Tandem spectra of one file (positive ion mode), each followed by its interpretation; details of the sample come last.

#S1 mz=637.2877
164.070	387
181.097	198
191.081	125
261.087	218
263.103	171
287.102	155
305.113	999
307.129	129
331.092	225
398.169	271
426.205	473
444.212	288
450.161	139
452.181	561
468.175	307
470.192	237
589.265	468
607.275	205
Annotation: No annotation. It comes off at 5.0 min.

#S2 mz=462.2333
59.050	78	C3H7O+
71.050	88	C4H7O+
77.060	42
83.050	120	C5H7O+
85.029	999	C4H5O2+
85.066	90	C5H9O+
87.045	106	C4H7O2+
99.044	152	C5H7O2+
101.060	47	C5H9O2+
111.045	90	C6H7O2+
117.055	59	C5H9O3+
129.055	141	C6H9O3+
143.070	131	C7H11O3+
145.050	80	C6H9O4+
160.097	38	C7H14NO3+
161.081	857	C7H13O4+
178.108	49	C7H16NO4+
341.909	35
Annotation: Level 3: related to the [M+NH4]+ ion of 2-Phenylethyl D-rutinoside, CC1OC(OCC2OC(OCCc3ccccc3)C(O)C(O)C2O)C(O)C(O)C1O, with +CH2 (+14.0157 Da). Ion C21H36NO10+, neutral C21H32O10. The formula is firmer than the structure. It comes off at 4.5 min.

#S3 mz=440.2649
81.070	43	C6H9+
84.045	212	C4H6NO+
88.906	27
102.055	38
106.118	28
109.065	43	C7H9O+
119.086	37
130.050	999	C5H8NO3+
133.102	42	C10H13+
147.116	55	C11H15+
148.060	118	C5H10NO4+
149.096	32
149.132	33
166.822	32
257.190	36
275.200	320	C18H27O2+
293.211	92	C18H29O3+
440.263	184	precursor
Annotation: Composition C23H38NO7+; not identified further. Confidence 0.98. It comes off at 6.2 min.

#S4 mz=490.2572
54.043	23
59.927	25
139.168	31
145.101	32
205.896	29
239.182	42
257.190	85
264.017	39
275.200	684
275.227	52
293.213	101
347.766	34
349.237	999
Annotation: Unknown. It comes off at 6.1 min.

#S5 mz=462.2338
57.034	40	C3H5O+
59.050	98	C3H7O+
71.050	85	C4H7O+
77.060	58
83.050	83	C5H7O+
85.029	999	C4H5O2+
85.065	91	C5H9O+
87.045	122	C4H7O2+
99.044	185	C5H7O2+
101.060	67	C5H9O2+
111.044	141	C6H7O2+
117.055	65	C5H9O3+
127.039	36	C6H7O3+
129.055	158	C6H9O3+
143.070	168	C7H11O3+
145.049	80	C6H9O4+
161.081	879	C7H13O4+
178.107	79	C7H16NO4+
Annotation: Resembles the [M+NH4]+ spectrum of 2-Phenylethyl D-rutinoside (CC1OC(OCC2OC(OCCc3ccccc3)C(O)C(O)C2O)C(O)C(O)C1O, m/z 448.2177); the precursor differs by +CH2. Formula C21H32O10, [M+NH4]+. Probably one more CH2 (methylated form or homolog); the site is not known. The scaffold is a hypothesis. It comes off at 4.4 min.

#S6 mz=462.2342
57.034	39	C3H5O+
59.050	109	C3H7O+
71.050	74	C4H7O+
77.060	72
83.050	90	C5H7O+
85.029	999	C4H5O2+
85.065	106	C5H9O+
87.044	129	C4H7O2+
99.044	185	C5H7O2+
101.060	69	C5H9O2+
111.044	141	C6H7O2+
117.055	66	C5H9O3+
127.039	41	C6H7O3+
129.055	164	C6H9O3+
143.070	178	C7H11O3+
145.049	88	C6H9O4+
161.081	966	C7H13O4+
178.107	89	C7H16NO4+
Annotation: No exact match. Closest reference: 2-Phenylethyl D-rutinoside, CC1OC(OCC2OC(OCCc3ccccc3)C(O)C(O)C2O)C(O)C(O)C1O ([M+NH4]+ 448.2177), shifted by +14.0157 (+CH2). Likely C21H32O10, observed as [M+NH4]+. Treat the relationship as a lead only. It comes off at 4.4 min.

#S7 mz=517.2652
85.029	128	C4H5O2+
95.086	47	C7H11+
97.029	33
103.039	164	C4H7O3+
109.029	28
109.101	25
119.086	172	C9H11+
127.039	285	C6H7O3+
133.101	171	C10H13+
135.117	54	C10H15+
137.096	36
145.050	233	C6H9O4+
163.060	154	C6H11O5+
175.148	999	C13H19+
187.060	42	C8H11O5+
193.159	195	C13H21O+
211.169	694	C13H23O2+
307.103	30
Annotation: Composition C25H41O11+; not identified further. Confidence 0.97. It comes off at 4.9 min.

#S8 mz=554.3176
81.071	83	C6H9+
85.029	83	C4H5O2+
85.065	33
95.086	144	C7H11+
99.081	71	C6H11O+
109.101	94	C8H13+
121.102	74	C9H13+
123.117	42	C9H15+
127.039	46	C6H7O3+
145.050	72	C6H9O4+
153.127	32
163.060	25
165.164	102	C12H21+
177.164	999	C13H21+
183.174	559	C12H23O+
195.174	342	C13H23O+
213.184	570	C13H25O2+
329.390	25
Annotation: Ion C25H48NO12+, likely [M+NH4]+ of C25H44O12; structure open. Confidence 0.95. It comes off at 4.8 min.

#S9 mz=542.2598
85.029	21
137.060	893	C8H9O2+
163.075	674	C10H11O2+
177.091	999	C11H13O2+
181.086	147	C10H13O3+
195.102	37
221.117	449	C13H17O3+
331.978	21
Annotation: Ion C26H40NO11+, likely [M+NH4]+ of C26H36O11; structure open. Confidence 0.98. It comes off at 4.3 min.

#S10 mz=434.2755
85.029	156	C4H5O2+
95.086	83	C7H11+
107.086	99	C8H11+
119.085	75	C9H11+
127.039	82	C6H7O3+
135.117	73	C10H15+
145.050	143	C6H9O4+
145.101	391	C11H13+
147.117	73	C11H15+
159.117	107	C12H15+
163.148	135	C12H19+
175.148	118	C13H19+
180.086	66	C6H14NO5+
181.122	254	C11H17O2+
191.180	197	C14H23+
201.164	999	C15H21+
219.174	706	C15H23O+
237.185	328	C15H25O2+
Annotation: Ion C21H40NO8+, likely [M+NH4]+ of C21H36O8; structure open. Confidence 0.96. It comes off at 4.8 min.

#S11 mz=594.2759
59.050	94	C3H7O+
77.060	90	C3H9O2+
83.050	77	C5H7O+
85.029	784	C4H5O2+
85.066	82	C5H9O+
87.044	110	C4H7O2+
97.029	172	C5H5O2+
99.045	145	C5H7O2+
111.044	88	C6H7O2+
115.039	257	C5H7O3+
133.049	166	C5H9O4+
143.070	174	C7H11O3+
145.049	108	C6H9O4+
150.076	86	C5H12NO4+
161.081	999	C7H13O4+
178.107	102	C7H16NO4+
243.085	75	C11H15O6+
275.112	278
Annotation: Ion C26H44NO14+, likely [M+NH4]+ of C26H40O14; structure open. Confidence 0.99. It comes off at 4.3 min.

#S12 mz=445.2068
57.034	40
59.050	127	C3H7O+
71.050	58	C4H7O+
77.060	60	C3H9O2+
83.050	95	C5H7O+
85.029	999	C4H5O2+
85.065	112	C5H9O+
87.044	112	C4H7O2+
99.044	133	C5H7O2+
101.060	43	C5H9O2+
111.044	95	C6H7O2+
117.055	42	C5H9O3+
127.039	60	C6H7O3+
129.055	142	C6H9O3+
143.070	138	C7H11O3+
145.049	107	C6H9O4+
161.081	686	C7H13O4+
163.060	24
Annotation: Ion C21H33O10+, likely [M+H]+ of C21H32O10; structure open. Confidence 0.99. It comes off at 4.4 min.

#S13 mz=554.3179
71.050	137	C4H7O+
85.029	271	C4H5O2+
99.081	219	C6H11O+
109.101	36	C8H13+
111.044	31	C6H7O2+
129.055	176	C6H9O3+
133.101	27	C10H13+
145.050	32	C6H9O4+
147.065	61	C6H11O4+
155.107	33	C9H15O2+
164.092	34	C6H14NO4+
175.148	38	C13H19+
193.159	252	C13H21O+
211.169	999	C13H23O2+
229.179	53
398.748	28
407.924	26
519.280	78	C25H43O11+ loss of H2O + NH3
Annotation: Level 3: related to the [M+NH4]+ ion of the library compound, CC1CCC2(O1)C(C)(C)CC(OC1OC(COC3OCC(O)(CO)C3O)C(O)C(O)C1O)CC2(C)O, with +CH2 (+14.0157 Da). Ion C25H48NO12+, neutral C25H44O12. Treat the relationship as a lead only. It comes off at 4.5 min.

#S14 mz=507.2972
86.097	999	C5H12N+
137.060	63	C8H9O2+
141.102	64	C7H13N2O+
188.143	208	C13H18N+
204.138	90	C13H18NO+
214.122	81	C14H16NO+
231.149	65	C14H19N2O+
232.156	194	C14H20N2O+•
233.164	192	C14H21N2O+
236.107	76	C16H14NO+
249.159	89	C14H21N2O2+
259.144	369	C15H19N2O2+
337.190	140	C21H25N2O2+
349.192	85	C22H25N2O2+
372.228	63	C21H30N3O3+
376.202	66	C23H26N3O2+
394.208	58
422.207	353	C24H28N3O4+ loss of C5H11N
Annotation: Ion C29H39N4O4+, likely [M+H]+ of C29H38N4O4; structure open. Confidence 0.97. It comes off at 5.2 min.

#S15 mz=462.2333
57.034	50	C3H5O+
59.050	108	C3H7O+
71.050	97	C4H7O+
77.060	85	C3H9O2+
83.050	98	C5H7O+
85.029	999	C4H5O2+
85.065	115	C5H9O+
87.044	136	C4H7O2+
99.044	150	C5H7O2+
100.113	66
101.060	59	C5H9O2+
111.044	124	C6H7O2+
117.055	57	C5H9O3+
129.055	166	C6H9O3+
143.070	208	C7H11O3+
145.050	68	C6H9O4+
161.081	954	C7H13O4+
178.108	81	C7H16NO4+
Annotation: Composition C21H36NO10+; not identified further. Likely class: Organooxygen compounds. Confidence 1.00. It comes off at 4.5 min.

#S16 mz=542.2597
137.060	354	C8H9O2+
163.075	680	C10H11O2+
177.091	999	C11H13O2+
181.086	44	C10H13O3+
195.102	62	C11H15O3+
221.117	544	C13H17O3+
Annotation: Ion C26H40NO11+, likely [M+NH4]+ of C26H36O11; structure open. Confidence 0.99. It comes off at 4.3 min.

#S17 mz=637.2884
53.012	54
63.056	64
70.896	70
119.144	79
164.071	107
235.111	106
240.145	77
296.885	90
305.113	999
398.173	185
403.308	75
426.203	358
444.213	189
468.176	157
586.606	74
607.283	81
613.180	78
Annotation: Unknown. It comes off at 5.6 min.

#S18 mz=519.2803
71.050	116	C4H7O+
81.070	23
84.081	23
85.029	198	C4H5O2+
95.086	29
99.081	24
119.086	154	C9H11+
127.039	21
129.055	114	C6H9O3+
133.101	149	C10H13+
135.117	24
147.065	41	C6H11O4+
175.148	999	C13H19+
177.163	43	C13H21+
193.158	93	C13H21O+
211.169	70	C13H23O2+
Annotation: Composition C25H43O11+; not identified further. Confidence 0.99. It comes off at 4.4 min.

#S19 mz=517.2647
85.029	255	C4H5O2+
97.029	178	C5H5O2+
99.081	827	C6H11O+
103.039	246	C4H7O3+
109.102	86	C8H13+
121.101	85	C9H13+
127.039	642	C6H7O3+
135.117	256	C10H15+
145.050	349	C6H9O4+
155.107	230	C9H15O2+
163.060	192	C6H11O5+
175.148	179	C13H19+
177.055	84	C10H9O3+
187.060	122	C8H11O5+
193.159	430	C13H21O+
205.070	76	C8H13O6+
211.169	999	C13H23O2+
271.081	92	C12H15O7+
Annotation: Composition C25H41O11+; not identified further. Confidence 1.00. It comes off at 5.2 min.

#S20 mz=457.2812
70.066	999	C4H8N+
86.097	995	C5H12N+
115.087	345	C5H11N2O+
138.128	201	C9H16N+
181.134	93	C10H17N2O+
182.142	99
183.149	372	C10H19N2O+
202.122	409	C13H16NO+
209.128	879	C11H17N2O2+
247.144	90	C14H19N2O2+
315.207	247	C19H27N2O2+
316.201	148	C18H26N3O2+
322.211	129
344.197	175	C19H26N3O3+
388.222	356
429.285	440	C24H37N4O3+ loss of CO
439.270	161	C25H35N4O3+ loss of H2O
457.284	234	precursor
Annotation: Ion C25H37N4O4+, likely [M+H]+ of C25H36N4O4; structure open. Confidence 0.96. It comes off at 4.9 min.

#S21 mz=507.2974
86.097	999	C5H12N+
146.060	52	C9H8NO+
188.143	180	C13H18N+
224.107	61	C15H14NO+
231.149	54	C14H19N2O+
232.157	220	C14H20N2O+•
233.165	124	C14H21N2O+
236.107	60	C16H14NO+
242.117	71	C15H16NO2+
249.159	77	C14H21N2O2+
259.144	339	C15H19N2O2+
337.191	161	C21H25N2O2+
349.191	56	C22H25N2O2+
376.203	49	C23H26N3O2+
378.217	49	C23H28N3O2+
394.213	85	C23H28N3O3+
422.207	502	C24H28N3O4+ loss of C5H11N
489.287	56	C29H37N4O3+ loss of H2O
Annotation: Ion C29H39N4O4+, likely [M+H]+ of C29H38N4O4; structure open. Confidence 0.97. It comes off at 5.1 min.

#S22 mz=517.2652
85.029	102	C4H5O2+
95.086	42	C7H11+
103.039	151	C4H7O3+
119.086	150	C9H11+
123.117	44	C9H15+
127.039	248	C6H7O3+
133.101	103	C10H13+
145.049	144	C6H9O4+
154.108	44
163.060	164	C6H11O5+
167.005	44
175.148	999	C13H19+
177.055	48	C10H9O3+
193.159	108	C13H21O+
211.169	362	C13H23O2+
278.267	47
494.829	44
Annotation: Composition C25H41O11+; not identified further. Confidence 0.97. It comes off at 4.9 min.

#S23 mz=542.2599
85.029	33
113.074	21
133.066	21
137.060	999	C8H9O2+
151.075	41	C9H11O2+
163.075	804	C10H11O2+
177.091	983	C11H13O2+
181.086	178	C10H13O3+
182.010	21
195.101	66	C11H15O3+
203.107	23
221.117	588	C13H17O3+
289.144	22
295.132	41	C19H19O3+
327.158	65
Annotation: Ion C26H40NO11+, likely [M+NH4]+ of C26H36O11; structure open. Confidence 0.97. It comes off at 4.5 min.

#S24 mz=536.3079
72.104	39
81.070	89	C6H9+
83.086	68	C6H11+
109.065	111	C7H9O+
137.096	62	C9H13O+
149.096	107	C10H13O+
155.015	49
185.118	141	C10H17O3+
219.175	62	C15H23O+
229.160	64
247.169	179	C16H23O2+
265.181	70	C16H25O3+
321.206	806
339.216	999	C19H31O5+
392.953	44
Annotation: Ion C25H46NO11+, likely [M+NH4]+ of C25H42O11; structure open. Confidence 0.94. It comes off at 5.8 min.

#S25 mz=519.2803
71.050	268	C4H7O+
85.029	537	C4H5O2+
95.086	37	C7H11+
99.081	508	C6H11O+
109.102	55	C8H13+
119.086	43	C9H11+
129.055	355	C6H9O3+
133.102	38	C10H13+
135.117	112	C10H15+
137.060	46
147.065	107	C6H11O4+
155.107	225	C9H15O2+
165.164	30	C12H21+
175.148	219	C13H19+
193.159	242	C13H21O+
211.169	999	C13H23O2+
233.834	32
515.204	37
Annotation: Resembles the [M+H-H2O]+ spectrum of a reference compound (CC1CCC2(O1)C(C)(C)CC(OC1OC(COC3OCC(O)(CO)C3O)C(O)C(O)C1O)CC2(C)O, m/z 505.2643); the precursor differs by +CH2. That gives C25H43O11+. The link is tentative. It comes off at 4.6 min.

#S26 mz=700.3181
52.044	54
75.079	60
78.007	60
85.029	255	C4H5O2+
137.060	262	C8H9O2+
151.076	96
163.075	701	C10H11O2+
177.091	999	C11H13O2+
221.117	386	C13H17O3+
287.129	267	C17H19O4+
300.075	81
313.144	194	C19H21O4+
331.152	438
343.156	119	C23H21NO2+•
379.003	75
Annotation: Ion C33H50NO15+, likely [M+NH4]+ of C33H46O15; structure open. Confidence 0.92. It comes off at 4.6 min.

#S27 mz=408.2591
67.055	23
81.071	52	C6H9+
95.086	22
123.117	245	C9H15+
137.132	123	C10H17+
147.117	220	C11H15+
165.127	842	C11H17O+
175.147	56	C13H19+
183.138	999	C11H19O2+
193.160	24
201.148	979	C11H21O3+
206.975	21
391.896	24
408.261	42	precursor
Annotation: Ion C19H38NO8+, likely [M+NH4]+ of C19H34O8; structure open. Confidence 0.95. It comes off at 4.5 min.

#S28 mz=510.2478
111.045	24
137.060	177	C8H9O2+
203.180	32
216.063	23
231.174	72	C16H23O+
249.185	117	C16H25O2+
277.180	999	C17H25O3+
295.190	185	C17H27O4+
320.223	38
351.216	619	C20H31O5+
369.227	298
Annotation: Ion C29H36NO7+; neutral C29H35NO7, RDBE 13; structure open. It comes off at 5.5 min.

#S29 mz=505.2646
69.034	30
84.081	44
85.029	30
87.045	59	C4H7O2+
95.086	32
97.029	62	C5H5O2+
105.070	24
115.039	147	C5H7O3+
119.086	160	C9H11+
128.071	55
133.049	148	C5H9O4+
133.101	163	C10H13+
135.117	28
137.060	23
175.148	999	C13H19+
193.159	126	C13H21O+
211.169	91	C13H23O2+
Annotation: Composition C24H41O11+; not identified further. Confidence 0.98. It comes off at 4.3 min.

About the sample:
Organism: Dioon edule
Acquired on: Orbitrap Fusion
Material: stem
Setting: botanical garden, adult live plants
Project: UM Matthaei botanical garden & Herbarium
Tags: Plant peptides
Repository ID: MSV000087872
